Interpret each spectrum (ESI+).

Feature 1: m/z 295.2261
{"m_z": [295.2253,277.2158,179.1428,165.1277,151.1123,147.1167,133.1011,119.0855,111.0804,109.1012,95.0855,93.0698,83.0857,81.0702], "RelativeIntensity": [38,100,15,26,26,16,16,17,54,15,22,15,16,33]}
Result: Ion formula C18H31O3+; adduct and structure open. RT = 4.0 min.
Assigned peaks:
- m/z 81.0702 C6H9+
- m/z 83.0857 C6H11+
- m/z 93.0698 C7H9+
- m/z 95.0855 C7H11+
- m/z 109.1012 C8H13+ (C10H18O3 lost)
- m/z 111.0804 C7H11O+ (C11H20O2 lost)
- m/z 119.0855 C9H11+ (C9H20O3 lost)
- m/z 133.1011 C10H13+ (C8H18O3 lost)
- m/z 147.1167 C11H15+ (C7H16O3 lost)
- m/z 151.1123 C10H15O+ (C8H16O2 lost)
- m/z 165.1277 C11H17O+ (C7H14O2 lost)
- m/z 179.1428 C12H19O+ (C6H12O2 lost)
- m/z 277.2158 C18H29O2+ (H2O lost)
- m/z 295.2253 C18H31O3+ precursor

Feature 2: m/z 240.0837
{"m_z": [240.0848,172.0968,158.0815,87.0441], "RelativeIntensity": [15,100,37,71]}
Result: Likely formula C9H15NO5 ([M+Na]+, ion C9H15NNaO5+). This ion alone may not settle the call. RT = 4.4 min.
Assigned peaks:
- m/z 87.0441 C4H7O2+ (C5H8NNaO3 lost)
- m/z 158.0815 C7H12NO3+ (C2H3NaO2 lost)
- m/z 172.0968 C8H14NO3+ (CHNaO2 lost)
- m/z 240.0848 C9H15NNaO5+ precursor

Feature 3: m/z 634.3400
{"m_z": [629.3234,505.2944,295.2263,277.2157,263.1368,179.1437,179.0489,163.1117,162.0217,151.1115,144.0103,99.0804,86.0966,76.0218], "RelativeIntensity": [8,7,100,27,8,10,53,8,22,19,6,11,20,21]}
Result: Likely formula C29H51N3O10S ([M+H]+, ion C29H52N3O10S+). RT = 3.8 min.
Assigned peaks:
- m/z 76.0218 C2H6NS+
- m/z 86.0966 C5H12N+
- m/z 99.0804 C6H11O+
- m/z 151.1115 C10H15O+
- m/z 162.0217 C5H8NO3S+
- m/z 163.1117 C11H15O+
- m/z 179.1437 C12H19O+
- m/z 277.2157 C18H29O2+
- m/z 295.2263 C18H31O3+
- m/z 505.2944 C24H45N2O7S+ (C5H7NO3 lost)
Structure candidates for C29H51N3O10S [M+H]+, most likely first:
- CCCCCC(O)C(CC(=O)CCCCCCCCC(=O)OC)SCC(NC(=O)CCC(N)C(=O)O)C(=O)NCC(=O)O (in silico), p=0.12
- CCCCCC(=O)CC(SCC(NC(=O)CCC(N)C(=O)O)C(=O)NCC(=O)O)C(O)CCCCCCCCC(=O)OC (in silico), p=0.04
- none of these, p=0.84

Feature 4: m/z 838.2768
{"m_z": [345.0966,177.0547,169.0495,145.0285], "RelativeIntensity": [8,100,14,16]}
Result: [M+NH4]+ of C38H44O20: Smiglaside C (Not validated), COc1cc(C=CC(=O)OCC2OC(CO)(OC3OC(COC(C)=O)C(OC(C)=O)C(O)C3OC(C)=O)C(OC(=O)C=Cc3ccc(O)c(OC)c3)C2O)ccc1O, or an isomer much like it. RT = 3.9 min.
Assigned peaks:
- m/z 145.0285 C9H5O2+
- m/z 169.0495 C8H9O4+
- m/z 177.0547 C10H9O3+
- m/z 345.0966 C18H17O7+
Structure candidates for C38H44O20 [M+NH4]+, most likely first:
- Smiglaside C (Not validated), COc1cc(C=CC(=O)OCC2OC(CO)(OC3OC(COC(C)=O)C(OC(C)=O)C(O)C3OC(C)=O)C(OC(=O)C=Cc3ccc(O)c(OC)c3)C2O)ccc1O, p=0.34
- COc1cc(C=CC(=O)OCC2OC(COC(C)=O)(OC3OC(COC(C)=O)C(O)C(O)C3O)C(OC(=O)C=Cc3ccc(O)c(OC)c3)C2OC(C)=O)ccc1O, p=0.03
- none of these, p=0.63

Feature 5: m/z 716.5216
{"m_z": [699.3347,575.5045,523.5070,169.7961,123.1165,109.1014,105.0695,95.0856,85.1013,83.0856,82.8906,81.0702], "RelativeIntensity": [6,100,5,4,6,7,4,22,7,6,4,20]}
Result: phosphatidylethanolamine; PE 34:2; C39H74NO8P; [M+H]+. Only the total of carbons and double bonds is known. RT = 4.4 min.
Assigned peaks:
- m/z 81.0702 C6H9+
- m/z 83.0856 C6H11+
- m/z 85.1013 C6H13+
- m/z 95.0856 C7H11+
- m/z 105.0695 C8H9+
- m/z 109.1014 C8H13+
- m/z 123.1165 C9H15+
- m/z 523.5070 C34H67O3+ (C5H8NO5P lost)
- m/z 575.5045 C37H67O4+ (C2H8NO4P lost)

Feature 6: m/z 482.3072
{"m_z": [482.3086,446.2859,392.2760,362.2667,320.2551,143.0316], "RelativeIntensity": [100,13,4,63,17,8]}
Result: Ion formula C24H45NNaO7+; adduct and structure open. This ion alone may not settle the call. RT = 4.6 min.
Assigned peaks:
- m/z 143.0316 C4H8NaO4+
- m/z 320.2551 C18H35NNaO2+ (C6H10O5 lost)
- m/z 362.2667 C20H37NNaO3+ (C4H8O4 lost)
- m/z 392.2760 C21H39NNaO4+ (C3H6O3 lost)
- m/z 482.3086 C24H45NNaO7+ precursor

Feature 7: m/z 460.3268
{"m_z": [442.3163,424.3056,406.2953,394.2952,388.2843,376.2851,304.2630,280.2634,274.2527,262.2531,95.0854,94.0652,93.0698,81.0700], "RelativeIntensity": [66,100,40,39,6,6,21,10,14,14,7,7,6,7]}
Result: Ion formula C24H46NO7+; adduct and structure open. RT = 4.6 min.
Assigned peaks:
- m/z 81.0700 C6H9+
- m/z 93.0698 C7H9+
- m/z 94.0652 C6H8N+
- m/z 95.0854 C7H11+
- m/z 262.2531 C18H32N+ (C6H14O7 lost)
- m/z 280.2634 C18H34NO+ (C6H12O6 lost)
- m/z 376.2851 C23H38NO3+ (CH8O4 lost)
- m/z 388.2843 C24H38NO3+ (H8O4 lost)
- m/z 394.2952 C23H40NO4+ (CH6O3 lost)
- m/z 406.2953 C24H40NO4+ (3 H2O lost)
- m/z 424.3056 C24H42NO5+ (2 H2O lost)
- m/z 442.3163 C24H44NO6+ (H2O lost)

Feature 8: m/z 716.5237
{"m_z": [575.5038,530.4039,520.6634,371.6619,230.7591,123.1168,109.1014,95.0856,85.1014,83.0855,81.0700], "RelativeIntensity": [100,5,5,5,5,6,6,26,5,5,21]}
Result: Level 3: PE 34:2 | C39H74NO8P | [M+H]+. Only the total of carbons and double bonds is known. RT = 4.5 min.
Assigned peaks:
- m/z 81.0700 C6H9+
- m/z 83.0855 C6H11+
- m/z 85.1014 C6H13+
- m/z 95.0856 C7H11+
- m/z 109.1014 C8H13+
- m/z 123.1168 C9H15+
- m/z 575.5038 C37H67O4+ (C2H8NO4P lost)

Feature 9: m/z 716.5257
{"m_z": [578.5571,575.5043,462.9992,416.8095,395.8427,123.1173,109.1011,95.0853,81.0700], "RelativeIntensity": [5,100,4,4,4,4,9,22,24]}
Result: Level 3: PE 34:2 | C39H74NO8P | [M+H]+. Sum composition; the individual chains are not resolved. RT = 4.5 min.
Assigned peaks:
- m/z 81.0700 C6H9+
- m/z 95.0853 C7H11+
- m/z 109.1011 C8H13+
- m/z 123.1173 C9H15+
- m/z 575.5043 C37H67O4+ (C2H8NO4P lost)

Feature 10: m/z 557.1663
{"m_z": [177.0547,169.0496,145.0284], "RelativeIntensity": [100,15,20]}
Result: Ion formula C28H29O12+; adduct and structure open. Class: Cinnamic acids and derivatives. RT = 3.8 min.
Assigned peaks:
- m/z 145.0284 C9H5O2+
- m/z 169.0496 C8H9O4+
- m/z 177.0547 C10H9O3+

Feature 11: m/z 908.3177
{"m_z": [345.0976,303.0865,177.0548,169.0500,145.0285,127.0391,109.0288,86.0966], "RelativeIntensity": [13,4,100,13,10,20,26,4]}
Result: Likely formula C42H50O21 ([M+NH4]+, ion C42H54NO21+). RT = 4.2 min.
Assigned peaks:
- m/z 109.0288 C6H5O2+
- m/z 127.0391 C6H7O3+
- m/z 145.0285 C9H5O2+
- m/z 169.0500 C8H9O4+
- m/z 177.0548 C10H9O3+
- m/z 303.0865 C16H15O6+
- m/z 345.0976 C18H17O7+

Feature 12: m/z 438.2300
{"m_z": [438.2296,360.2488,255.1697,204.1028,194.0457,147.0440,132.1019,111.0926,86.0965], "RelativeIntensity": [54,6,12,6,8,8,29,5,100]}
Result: No annotation. RT = 4.1 min

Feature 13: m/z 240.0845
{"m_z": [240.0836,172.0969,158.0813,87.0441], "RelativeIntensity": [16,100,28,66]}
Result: Likely formula C9H15NO5 ([M+Na]+, ion C9H15NNaO5+). Class: Carboxylic acids and derivatives. This ion alone may not settle the call. RT = 4.5 min.
Assigned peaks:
- m/z 87.0441 C4H7O2+ (C5H8NNaO3 lost)
- m/z 158.0813 C7H12NO3+ (C2H3NaO2 lost)
- m/z 172.0969 C8H14NO3+ (CHNaO2 lost)
- m/z 240.0836 C9H15NNaO5+ precursor

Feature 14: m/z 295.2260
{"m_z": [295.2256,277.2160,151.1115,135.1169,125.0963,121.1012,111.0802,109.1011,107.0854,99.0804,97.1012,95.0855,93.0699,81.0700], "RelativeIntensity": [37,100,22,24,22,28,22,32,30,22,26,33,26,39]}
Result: Ion formula C18H31O3+; adduct and structure open. RT = 4.2 min.
Assigned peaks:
- m/z 81.0700 C6H9+
- m/z 93.0699 C7H9+
- m/z 95.0855 C7H11+
- m/z 97.1012 C7H13+ (C11H18O3 lost)
- m/z 99.0804 C6H11O+ (C12H20O2 lost)
- m/z 107.0854 C8H11+ (C10H20O3 lost)
- m/z 109.1011 C8H13+ (C10H18O3 lost)
- m/z 111.0802 C7H11O+ (C11H20O2 lost)
- m/z 121.1012 C9H13+ (C9H18O3 lost)
- m/z 125.0963 C8H13O+ (C10H18O2 lost)
- m/z 135.1169 C10H15+ (C8H16O3 lost)
- m/z 151.1115 C10H15O+ (C8H16O2 lost)
- m/z 277.2160 C18H29O2+ (H2O lost)
- m/z 295.2256 C18H31O3+ precursor

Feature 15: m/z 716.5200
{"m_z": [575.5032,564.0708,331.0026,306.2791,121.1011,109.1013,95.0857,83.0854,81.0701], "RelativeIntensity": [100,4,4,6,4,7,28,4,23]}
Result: PE 34:2, C39H74NO8P, [M+H]+; phosphatidylethanolamine by its class-specific fragments. Only the total of carbons and double bonds is known. RT = 4.6 min.
Assigned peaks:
- m/z 81.0701 C6H9+
- m/z 83.0854 C6H11+
- m/z 95.0857 C7H11+
- m/z 109.1013 C8H13+
- m/z 121.1011 C9H13+
- m/z 306.2791 C20H36NO+
- m/z 575.5032 C37H67O4+ (C2H8NO4P lost)

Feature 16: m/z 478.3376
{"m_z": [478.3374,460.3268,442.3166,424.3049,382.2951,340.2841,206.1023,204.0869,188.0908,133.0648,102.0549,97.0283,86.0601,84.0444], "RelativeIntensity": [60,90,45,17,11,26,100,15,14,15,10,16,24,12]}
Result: Likely formula C24H47NO8 ([M+H]+, ion C24H48NO8+). RT = 4.6 min.
Assigned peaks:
- m/z 84.0444 C4H6NO+
- m/z 86.0601 C4H8NO+
- m/z 97.0283 C5H5O2+
- m/z 102.0549 C4H8NO2+
- m/z 133.0648 C9H9O+
- m/z 188.0908 C8H14NO4+
- m/z 204.0869 C8H14NO5+
- m/z 206.1023 C8H16NO5+
- m/z 340.2841 C20H38NO3+ (C4H10O5 lost)
- m/z 382.2951 C22H40NO4+ (C2H8O4 lost)
- m/z 424.3049 C24H42NO5+ (3 H2O lost)
- m/z 442.3166 C24H44NO6+ (2 H2O lost)
- m/z 460.3268 C24H46NO7+ (H2O lost)
- m/z 478.3374 C24H48NO8+ precursor

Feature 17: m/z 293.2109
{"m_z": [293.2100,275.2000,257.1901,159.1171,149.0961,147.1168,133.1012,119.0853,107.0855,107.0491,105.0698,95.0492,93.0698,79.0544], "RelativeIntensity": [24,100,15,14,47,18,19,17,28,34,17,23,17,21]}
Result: Ion formula C18H29O3+; adduct and structure open. RT = 4.5 min.
Assigned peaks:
- m/z 79.0544 C6H7+
- m/z 93.0698 C7H9+
- m/z 95.0492 C6H7O+ (C12H22O2 lost)
- m/z 105.0698 C8H9+ (C10H20O3 lost)
- m/z 107.0491 C7H7O+ (C11H22O2 lost)
- m/z 107.0855 C8H11+ (C10H18O3 lost)
- m/z 119.0853 C9H11+ (C9H18O3 lost)
- m/z 133.1012 C10H13+ (C8H16O3 lost)
- m/z 147.1168 C11H15+ (C7H14O3 lost)
- m/z 149.0961 C10H13O+ (C8H16O2 lost)
- m/z 159.1171 C12H15+ (C6H14O3 lost)
- m/z 257.1901 C18H25O+ (2 H2O lost)
- m/z 275.2000 C18H27O2+ (H2O lost)
- m/z 293.2100 C18H29O3+ precursor

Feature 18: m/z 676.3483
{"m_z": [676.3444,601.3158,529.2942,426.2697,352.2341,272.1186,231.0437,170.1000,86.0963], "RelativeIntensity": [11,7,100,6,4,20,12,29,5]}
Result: No confident match or formula. RT = 3.8 min

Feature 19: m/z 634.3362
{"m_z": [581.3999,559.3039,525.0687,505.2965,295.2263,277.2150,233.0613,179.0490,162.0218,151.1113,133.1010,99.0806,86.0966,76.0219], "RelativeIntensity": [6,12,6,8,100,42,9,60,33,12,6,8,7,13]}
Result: Likely formula C29H51N3O10S ([M+H]+, ion C29H52N3O10S+). RT = 3.8 min.
Assigned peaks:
- m/z 76.0219 C2H6NS+
- m/z 86.0966 C5H12N+
- m/z 99.0806 C6H11O+
- m/z 133.1010 C10H13+
- m/z 151.1113 C10H15O+
- m/z 162.0218 C5H8NO3S+
- m/z 233.0613 C4H13N2O9+
- m/z 295.2263 C18H31O3+
- m/z 559.3039 C27H47N2O8S+ (C2H5NO2 lost)
Structure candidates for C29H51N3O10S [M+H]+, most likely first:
- CCCCCC(O)C(CC(=O)CCCCCCCCC(=O)OC)SCC(NC(=O)CCC(N)C(=O)O)C(=O)NCC(=O)O (in silico), p=0.12
- CCCCCC(=O)CC(SCC(NC(=O)CCC(N)C(=O)O)C(=O)NCC(=O)O)C(O)CCCCCCCCC(=O)OC (in silico), p=0.04
- none of these, p=0.84

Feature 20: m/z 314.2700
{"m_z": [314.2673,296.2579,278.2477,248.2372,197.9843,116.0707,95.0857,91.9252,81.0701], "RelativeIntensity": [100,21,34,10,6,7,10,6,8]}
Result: Likely formula C18H35NO3 ([M+H]+, ion C18H36NO3+). RT = 4.4 min.
Assigned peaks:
- m/z 81.0701 C6H9+
- m/z 95.0857 C7H11+
- m/z 116.0707 C5H10NO2+ (C13H26O lost)
- m/z 248.2372 C17H30N+ (CH6O3 lost)
- m/z 278.2477 C18H32NO+ (2 H2O lost)
- m/z 296.2579 C18H34NO2+ (H2O lost)
- m/z 314.2673 C18H36NO3+ precursor
Structure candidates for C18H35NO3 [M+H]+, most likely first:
- Prosopinine, CCC(=O)CCCCCCCCCC1CCC(O)C(CO)N1, p=0.10
- CC1NC(CCCCCCCCCCCC(=O)O)CCC1O, p=0.06
- none of these, p=0.84

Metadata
Sample origin: Zea mays, Bacillus subtilis
Instrument: Q-Exactive
Preparation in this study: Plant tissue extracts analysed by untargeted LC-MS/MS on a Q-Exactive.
This injection: material: seed; time: time point T2
Study: Corn Time Laps II
Keywords: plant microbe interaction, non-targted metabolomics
